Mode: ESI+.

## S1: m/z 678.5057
83.0879 10
95.0847 7 C7H11+
97.1018 13 C7H13+
109.1029 8 C8H13+
111.1186 10 C8H15+
123.1152 10
151.1474 9 C11H19+
165.1659 9 C12H21+
184.0718 21
200.9545 37
239.2410 8
264.2664 8
268.2609 7
336.9312 6
341.2135 7
484.9781 6
536.5389 10
537.4860 100
538.4929 70
539.4793 9
539.5050 8 C34H67O4+
570.9688 6
Call: Composition C36H73NO8P+; not identified further. Likely class: Glycerophospholipids. (p = 0.93). tR 6.5 min.

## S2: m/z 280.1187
91.0545 19 C7H7+
100.0401 13 C4H6NO2+
103.0577 14
107.0526 33
120.0818 100 C8H10N+
121.0827 23
122.0272 16
129.0749 15
130.0688 39
131.0526 23
132.0817 49 C9H10N+
136.0679 19
144.0821 33 C10H10N+
147.0655 13 C6H11O4+
150.0777 75 C5H12NO4+
156.0812 20 C11H10N+
170.9160 16
191.0816 18
216.0989 19
234.1155 60 C13H16NO3+ (loss of CH2O2)
235.1194 21
262.1110 39 C14H16NO4+ (loss of H2O)
Call: Composition C14H18NO5+; not identified further. (p = 0.95). tR 1.3 min.

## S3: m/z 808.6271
158.9652 14
184.0751 78
186.0802 4
200.9553 7
216.9268 4
226.9530 8
240.2402 4
264.2675 5 C18H34N+
336.9292 6
390.2011 4
404.9259 5
437.1443 4
614.5875 4
672.6285 8
682.4807 12 C38H69NO7P+
738.5520 33 C42H77NO7P+ (loss of C5H10)
739.5589 19
740.5255 5
741.5546 7
742.5416 8
806.6627 4
808.6252 100 C47H87NO7P+ (precursor)
Call: Formula only (level 4): ion C47H87NO7P+; adduct uncertain. tR 7.0 min.

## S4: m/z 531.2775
84.0805 19 C5H10N+
86.0609 64 C4H8NO+
86.0978 29 C5H12N+
120.0808 22 C8H10N+
129.1028 25 C6H13N2O+
143.0822 40 C6H11N2O2+
143.1199 23 C7H15N2O+
155.0810 17
159.0768 20 C6H11N2O3+
171.0772 100 C7H11N2O3+
173.0932 30 C7H13N2O3+
189.0868 15
191.1032 33
226.1186 14 C10H16N3O3+
230.1143 36 C9H16N3O4+
242.1127 23
244.1320 16
248.1243 14 C9H18N3O5+
272.1257 40 C11H18N3O5+
343.1624 56 C14H23N4O6+
361.1721 74
362.1761 20
Call: Likely formula C22H38N6O9 ([M+H]+, ion C22H39N6O9+). (p = 0.93). tR 2.3 min.

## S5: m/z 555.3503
86.0974 72 C5H12N+
87.0557 13 C3H7N2O+
116.0710 27 C5H10NO2+
129.1029 20 C6H13N2O+
143.1203 15
171.0792 17
183.1140 19 C9H15N2O2+
183.1509 16 C10H19N2O+
185.1651 100 C10H21N2O+
186.1704 26
195.0798 21
196.0616 37
200.1395 17 C9H18N3O2+
212.1026 13
213.0873 29 C9H13N2O4+
213.1612 91 C11H21N2O2+
226.1201 23 C10H16N3O3+
228.1329 39 C5H18N5O5+
230.1147 17 C9H16N3O4+
244.1334 23 C15H18NO2+
355.1602 14 C15H23N4O6+
356.1576 15 C14H22N5O6+
Call: Likely formula C26H46N6O7 ([M+H]+, ion C26H47N6O7+). (p = 0.95). tR 2.5 min.

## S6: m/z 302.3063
80.9492 3
88.0764 25 C4H10NO+
106.0855 13 C4H12NO2+
150.0600 5
157.1044 3
204.9258 3
222.8808 3
232.9162 4
234.9297 3
238.0928 4
244.8736 3
254.1158 4
258.2843 6
276.1220 3
284.2331 3
284.2953 18 C18H38NO+ (loss of H2O)
285.2797 4 C18H37O2+ (loss of NH3)
285.3104 7
287.0257 3
302.3075 100 C18H40NO2+ (precursor)
Call: Likely formula C18H39NO2 ([M+H]+, ion C18H40NO2+). (p = 0.93). tR 5.1 min.
Possible structures (probability): 2,2'-(Tetradecylimino)diethanol, CCCCCCCCCCCCCCN(CCO)CCO as [M+H]+: 0.22 | stearic acid, CCCCCCCCCCCCCCCCCC(=O)O as [M+NH4]+: 0.10 | other: 0.68

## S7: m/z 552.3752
86.0972 13 C5H12N+
126.0565 5 C6H8NO2+
132.0807 3
147.1167 2
167.1535 3
183.1506 19 C10H19N2O+
184.1483 3
199.0825 3
211.1454 51 C11H19N2O2+
212.1494 4
213.1591 2
215.0670 2
229.1552 100 C11H21N2O3+
230.1640 12
255.1745 3
296.2301 3
306.2193 5 C17H28N3O2+
324.2320 6 C17H30N3O3+
325.2375 5
342.9344 2
392.2290 2
552.3762 4 C28H50N5O6+ (precursor)
Call: Likely formula C28H49N5O6 ([M+H]+, ion C28H50N5O6+). (p = 0.95). tR 3.1 min.
Possible structures for C28H49N5O6 [M+H]+ (probability): CC(C)CC(N)C(=O)N1CCCC1C(=O)NC(CC(C)C)C(=O)N1CCCC1C(=O)NC(CC(C)C)C(=O)O: 0.33 | CCC(C)C(N)C(=O)N1CCCC1C(=O)NC(C(=O)N1CCCC1C(=O)NC(C(=O)O)C(C)CC)C(C)CC (in silico): 0.10 | other: 0.57

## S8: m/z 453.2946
95.0848 2
110.0243 4 C5H4NO2+
128.0341 14 C5H6NO3+
140.0325 2 C4H7NNaO3+
150.1277 2 C10H16N+
168.9389 2
185.0558 3
211.0934 2
227.0709 3
272.2157 2
313.2702 2
348.2467 2
348.2775 2 C18H38NO5+
366.2624 35
367.2674 7
391.2941 4 C21H40N2NaO3+ (loss of CH2O3)
405.3420 2
415.2825 2
435.2816 12 C22H40N2NaO5+ (loss of H2O)
436.2874 4
437.2962 4
453.2946 100 C22H42N2NaO6+ (precursor)
Call: Likely formula C22H42N2O6 ([M+Na]+, ion C22H42N2NaO6+). (p = 0.93). tR 6.3 min.
Possible structures for C22H42N2O6 [M+Na]+ (probability): N-3-hydroxy-13-methyl-hexadecanoyl glycyl-serine, CC(C)CCCCCCCCCCCC(O)CC(=O)NCC(=O)NC(CO)C(=O)O: 0.30 | CCCCCCCCCCCCCCC(O)CC(=O)NCC(=O)NC(CO)C(=O)O (in silico): 0.05 | other: 0.65

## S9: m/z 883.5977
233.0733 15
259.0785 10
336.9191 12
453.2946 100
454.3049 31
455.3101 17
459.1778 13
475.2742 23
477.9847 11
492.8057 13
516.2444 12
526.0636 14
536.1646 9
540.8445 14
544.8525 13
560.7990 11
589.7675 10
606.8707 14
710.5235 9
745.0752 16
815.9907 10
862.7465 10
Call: Likely formula C22H42N2O6 ([2M+Na]+, ion C44H84N4NaO12+). Another ion of the same compound would help confirm this. (p = 0.92). tR 6.3 min.

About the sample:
Sample origin: Prevotella oralis
Acquired on: maXis
Sample: medium: fecal culture medium with bile salts; method: polar C18 reverse phase, positive ESI, maXis Q-ToF; strain: Prevotella oralis HGA0225; time: 72 h anaerobic incubation; extract: methanol; material: bacterial culture
Title: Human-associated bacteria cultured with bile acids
